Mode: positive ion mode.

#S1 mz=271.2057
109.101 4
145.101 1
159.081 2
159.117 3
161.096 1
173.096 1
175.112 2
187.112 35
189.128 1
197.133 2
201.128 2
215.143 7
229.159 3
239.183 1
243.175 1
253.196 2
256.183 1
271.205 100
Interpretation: The ion is C19H27O+. Estimated probability 1.00. RT 11.0 min.
Peak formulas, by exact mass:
- 271.205 = precursor
- 253.196 = C19H25+
- 243.175 = C17H23O+
- 229.159 = C16H21O+
- 215.143 = C15H19O+
- 201.128 = C14H17O+
- 197.133 = C15H17+
- 187.112 = C13H15O+
- 175.112 = C12H15O+
- 159.117 = C12H15+
- 159.081 = C11H11O+
- 109.101 = C8H13+

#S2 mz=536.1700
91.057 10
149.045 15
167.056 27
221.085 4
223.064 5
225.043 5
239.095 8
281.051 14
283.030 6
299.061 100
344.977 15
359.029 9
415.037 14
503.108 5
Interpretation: Unassigned. RT 12.1 min.

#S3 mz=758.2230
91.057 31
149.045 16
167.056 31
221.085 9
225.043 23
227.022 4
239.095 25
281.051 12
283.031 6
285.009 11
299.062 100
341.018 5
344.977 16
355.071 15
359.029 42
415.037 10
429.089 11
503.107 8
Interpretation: Not annotated. RT 12.8 min.

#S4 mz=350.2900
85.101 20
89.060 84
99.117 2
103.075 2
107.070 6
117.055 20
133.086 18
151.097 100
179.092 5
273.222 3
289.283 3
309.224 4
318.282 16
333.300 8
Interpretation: C18H40NO5+; most likely C18H36O5 as [M+NH4]+. No structure assigned. Class: Carboxylic acids and derivatives. Estimated probability 0.95. RT 11.0 min.
Possible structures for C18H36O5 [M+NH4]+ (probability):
- CCCCCCCCCCCOCCOCCOCC(=O)OC (in silico) (0.08)
- CCCCCCCCCCCOCCOCCOCCOC=O (in silico) (0.04)
- something else (0.88)
Peak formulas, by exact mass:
- 179.092 = C7H15O5+
- 151.097 = C6H15O4+
- 117.055 = C5H9O3+
- 107.070 = C4H11O3+
- 85.101 = C6H13+

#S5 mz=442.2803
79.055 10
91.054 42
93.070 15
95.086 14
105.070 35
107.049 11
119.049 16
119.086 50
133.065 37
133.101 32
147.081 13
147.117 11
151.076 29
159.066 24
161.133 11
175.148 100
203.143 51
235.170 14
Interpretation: The ion is C23H40NO7+. Estimated probability 0.98. RT 10.8 min.
Peak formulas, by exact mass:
- 235.170 = C15H23O2+
- 203.143 = C14H19O+
- 175.148 = C13H19+
- 161.133 = C12H17+
- 159.066 = C7H11O4+
- 151.076 = C9H11O2+
- 147.117 = C11H15+
- 147.081 = C10H11O+
- 133.101 = C10H13+
- 133.065 = C9H9O+
- 119.086 = C9H11+
- 119.049 = C8H7O+
- 107.049 = C7H7O+
- 105.070 = C8H9+
- 95.086 = C7H11+
- 93.070 = C7H9+
- 91.054 = C7H7+
- 79.055 = C6H7+

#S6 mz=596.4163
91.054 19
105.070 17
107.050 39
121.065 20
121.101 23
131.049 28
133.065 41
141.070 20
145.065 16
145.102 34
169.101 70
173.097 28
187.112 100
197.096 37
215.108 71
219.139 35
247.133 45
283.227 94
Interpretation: C33H58NO8+; most likely C33H54O8 as [M+NH4]+. No structure assigned. Estimated probability 0.98. RT 11.4 min.
Peak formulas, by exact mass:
- 283.227 = C17H31O3+
- 247.133 = C15H19O3+
- 219.139 = C14H19O2+
- 215.108 = C14H15O2+
- 197.096 = C14H13O+
- 187.112 = C13H15O+
- 173.097 = C12H13O+
- 169.101 = C13H13+
- 145.102 = C11H13+
- 145.065 = C10H9O+
- 141.070 = C11H9+
- 133.065 = C9H9O+
- 131.049 = C9H7O+
- 121.101 = C9H13+
- 121.065 = C8H9O+
- 107.050 = C7H7O+
- 105.070 = C8H9+
- 91.054 = C7H7+

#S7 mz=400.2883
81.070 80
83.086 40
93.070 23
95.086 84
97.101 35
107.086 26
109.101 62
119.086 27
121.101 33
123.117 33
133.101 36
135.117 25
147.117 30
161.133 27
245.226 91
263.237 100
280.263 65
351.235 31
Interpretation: Formula C22H41NO3S ([M+H]+), rings plus double bonds: 3. No structure assigned. RT 10.9 min.
Peak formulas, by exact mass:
- 351.235 = C21H35O2S+
- 280.263 = C18H34NO+
- 263.237 = C18H31O+
- 245.226 = C18H29+
- 161.133 = C12H17+
- 147.117 = C11H15+
- 135.117 = C10H15+
- 133.101 = C10H13+
- 123.117 = C9H15+
- 121.101 = C9H13+
- 119.086 = C9H11+
- 109.101 = C8H13+
- 107.086 = C8H11+
- 97.101 = C7H13+
- 95.086 = C7H11+
- 93.070 = C7H9+
- 83.086 = C6H11+
- 81.070 = C6H9+

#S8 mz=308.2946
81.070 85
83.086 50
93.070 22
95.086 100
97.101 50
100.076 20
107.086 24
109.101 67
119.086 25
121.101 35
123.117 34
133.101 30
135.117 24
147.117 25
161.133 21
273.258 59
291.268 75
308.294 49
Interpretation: The ion is C20H38NO+. Estimated probability 1.00. RT 11.4 min.
Peak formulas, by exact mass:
- 308.294 = precursor
- 291.268 = C20H35O+
- 273.258 = C20H33+
- 161.133 = C12H17+
- 147.117 = C11H15+
- 135.117 = C10H15+
- 133.101 = C10H13+
- 123.117 = C9H15+
- 121.101 = C9H13+
- 119.086 = C9H11+
- 109.101 = C8H13+
- 107.086 = C8H11+
- 100.076 = C5H10NO+
- 97.101 = C7H13+
- 95.086 = C7H11+
- 93.070 = C7H9+
- 83.086 = C6H11+
- 81.070 = C6H9+

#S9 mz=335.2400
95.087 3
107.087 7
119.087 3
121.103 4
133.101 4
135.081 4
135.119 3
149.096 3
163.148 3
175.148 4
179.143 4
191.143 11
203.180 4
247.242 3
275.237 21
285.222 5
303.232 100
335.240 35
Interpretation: Unassigned. RT 11.0 min.

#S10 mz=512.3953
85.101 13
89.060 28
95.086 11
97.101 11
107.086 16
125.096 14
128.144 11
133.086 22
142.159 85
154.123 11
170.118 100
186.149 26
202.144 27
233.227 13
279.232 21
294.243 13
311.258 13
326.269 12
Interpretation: The ion is C29H54NO6+. Estimated probability 0.97. RT 10.8 min.
Peak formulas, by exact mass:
- 326.269 = C19H36NO3+
- 311.258 = C19H35O3+
- 294.243 = C18H32NO2+
- 279.232 = C18H31O2+
- 233.227 = C17H29+
- 202.144 = C10H20NO3+
- 186.149 = C10H20NO2+
- 170.118 = C9H16NO2+
- 154.123 = C9H16NO+
- 142.159 = C9H20N+
- 128.144 = C8H18N+
- 125.096 = C8H13O+
- 107.086 = C8H11+
- 97.101 = C7H13+
- 95.086 = C7H11+
- 85.101 = C6H13+

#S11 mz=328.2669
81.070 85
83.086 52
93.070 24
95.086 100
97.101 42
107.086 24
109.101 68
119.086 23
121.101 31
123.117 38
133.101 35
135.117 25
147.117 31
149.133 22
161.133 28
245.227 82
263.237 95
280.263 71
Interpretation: Tentative composition C19H38NOS+. This ion alone may not settle the call. Estimated probability 0.66. RT 10.9 min.
Peak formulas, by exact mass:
- 280.263 = C18H34NO+
- 263.237 = C18H31O+
- 245.227 = C18H29+
- 161.133 = C12H17+
- 149.133 = C11H17+
- 147.117 = C11H15+
- 135.117 = C10H15+
- 133.101 = C10H13+
- 123.117 = C9H15+
- 121.101 = C9H13+
- 119.086 = C9H11+
- 109.101 = C8H13+
- 107.086 = C8H11+
- 97.101 = C7H13+
- 95.086 = C7H11+
- 93.070 = C7H9+
- 83.086 = C6H11+
- 81.070 = C6H9+

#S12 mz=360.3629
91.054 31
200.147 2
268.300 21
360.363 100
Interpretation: [M]+ of C25H46N: Cetalkonium, CCCCCCCCCCCCCCCC[N+](C)(C)Cc1ccccc1, or an isomer much like it. Class: Benzene and substituted derivatives. Estimated probability 0.97. RT 12.2 min.
Possible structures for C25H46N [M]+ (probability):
- Cetalkonium, CCCCCCCCCCCCCCCC[N+](C)(C)Cc1ccccc1 (0.97)
- something else (0.03)
Peak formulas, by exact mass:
- 360.363 = precursor
- 268.300 = C18H38N+
- 91.054 = C7H7+

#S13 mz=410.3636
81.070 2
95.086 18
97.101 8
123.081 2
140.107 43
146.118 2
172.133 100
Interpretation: C25H48NO3+; most likely C25H47NO3 as [M+H]+. No structure assigned. Estimated probability 0.92. RT 11.8 min.
Peak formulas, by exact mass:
- 172.133 = C9H18NO2+
- 140.107 = C8H14NO+
- 97.101 = C7H13+
- 95.086 = C7H11+

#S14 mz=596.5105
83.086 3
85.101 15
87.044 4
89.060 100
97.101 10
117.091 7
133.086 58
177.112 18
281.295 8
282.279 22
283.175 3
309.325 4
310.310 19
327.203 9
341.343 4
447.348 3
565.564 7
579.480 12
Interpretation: The ion is C32H70NO8+. Estimated probability 0.99. RT 12.6 min.
Peak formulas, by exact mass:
- 310.310 = C20H40NO+
- 282.279 = C18H36NO+
- 117.091 = C6H13O2+
- 97.101 = C7H13+
- 85.101 = C6H13+

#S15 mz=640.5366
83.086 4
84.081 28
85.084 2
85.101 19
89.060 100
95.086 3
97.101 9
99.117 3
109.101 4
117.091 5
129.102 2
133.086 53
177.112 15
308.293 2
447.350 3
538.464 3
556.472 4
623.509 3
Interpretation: The ion is C34H74NO9+. Class: Organooxygen compounds. Estimated probability 0.99. RT 12.6 min.
Peak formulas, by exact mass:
- 117.091 = C6H13O2+
- 97.101 = C7H13+
- 85.101 = C6H13+
- 83.086 = C6H11+

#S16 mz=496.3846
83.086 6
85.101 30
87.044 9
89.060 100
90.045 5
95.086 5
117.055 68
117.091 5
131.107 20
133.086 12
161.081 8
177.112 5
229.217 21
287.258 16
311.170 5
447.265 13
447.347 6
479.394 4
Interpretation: C25H54NO8+; most likely C25H50O8 as [M+NH4]+. No structure assigned. Estimated probability 0.93. RT 11.1 min.
Peak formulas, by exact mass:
- 311.170 = C13H27O8+
- 287.258 = C17H35O3+
- 229.217 = C14H29O2+
- 177.112 = C8H17O4+
- 161.081 = C7H13O4+
- 133.086 = C6H13O3+
- 131.107 = C7H15O2+
- 117.091 = C6H13O2+
- 117.055 = C5H9O3+
- 95.086 = C7H11+
- 89.060 = C4H9O2+
- 87.044 = C4H7O2+
- 85.101 = C6H13+
- 83.086 = C6H11+

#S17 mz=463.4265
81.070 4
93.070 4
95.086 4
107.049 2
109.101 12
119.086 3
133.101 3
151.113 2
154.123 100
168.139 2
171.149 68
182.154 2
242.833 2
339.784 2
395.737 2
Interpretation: The ion is C29H55N2O2+. Estimated probability 0.99. RT 11.7 min.
Peak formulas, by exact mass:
- 171.149 = C9H19N2O+
- 154.123 = C9H16NO+
- 109.101 = C8H13+
- 93.070 = C7H9+

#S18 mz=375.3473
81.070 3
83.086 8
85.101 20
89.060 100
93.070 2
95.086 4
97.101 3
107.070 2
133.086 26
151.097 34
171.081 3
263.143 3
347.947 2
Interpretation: The ion is C22H47O4+. Class: Organooxygen compounds. Estimated probability 1.00. RT 11.9 min.
Peak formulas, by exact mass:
- 151.097 = C6H15O4+
- 95.086 = C7H11+
- 85.101 = C6H13+
- 83.086 = C6H11+

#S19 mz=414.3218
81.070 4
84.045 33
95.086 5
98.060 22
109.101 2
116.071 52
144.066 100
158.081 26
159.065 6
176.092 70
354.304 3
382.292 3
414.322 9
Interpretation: C23H44NO5+; most likely C23H43NO5 as [M+H]+. No structure assigned. Class: Carboxylic acids and derivatives. Estimated probability 0.99. RT 11.3 min.
Possible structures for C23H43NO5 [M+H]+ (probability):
- dimethyl 2-(hexadecanoylamino)pentanedioate, CCCCCCCCCCCCCCCC(=O)NC(CCC(=O)OC)C(=O)OC (0.30)
- something else (0.70)
Peak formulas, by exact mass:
- 414.322 = precursor
- 176.092 = C7H14NO4+
- 159.065 = C7H11O4+
- 158.081 = C7H12NO3+
- 144.066 = C6H10NO3+
- 116.071 = C5H10NO2+
- 98.060 = C5H8NO+
- 95.086 = C7H11+
- 84.045 = C4H6NO+

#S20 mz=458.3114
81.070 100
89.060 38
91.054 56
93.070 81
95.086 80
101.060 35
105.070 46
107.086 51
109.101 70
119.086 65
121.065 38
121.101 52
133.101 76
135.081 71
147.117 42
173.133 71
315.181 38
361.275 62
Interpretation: The ion is C24H44NO7+. Estimated probability 0.92. RT 11.0 min.
Peak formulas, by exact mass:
- 361.275 = C23H37O3+
- 315.181 = C16H27O6+
- 173.133 = C13H17+
- 147.117 = C11H15+
- 135.081 = C9H11O+
- 133.101 = C10H13+
- 121.101 = C9H13+
- 121.065 = C8H9O+
- 119.086 = C9H11+
- 109.101 = C8H13+
- 107.086 = C8H11+
- 105.070 = C8H9+
- 101.060 = C5H9O2+
- 95.086 = C7H11+
- 93.070 = C7H9+
- 91.054 = C7H7+
- 81.070 = C6H9+

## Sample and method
Source given for the study: environmental samples
Instrument: Q Exactive
Run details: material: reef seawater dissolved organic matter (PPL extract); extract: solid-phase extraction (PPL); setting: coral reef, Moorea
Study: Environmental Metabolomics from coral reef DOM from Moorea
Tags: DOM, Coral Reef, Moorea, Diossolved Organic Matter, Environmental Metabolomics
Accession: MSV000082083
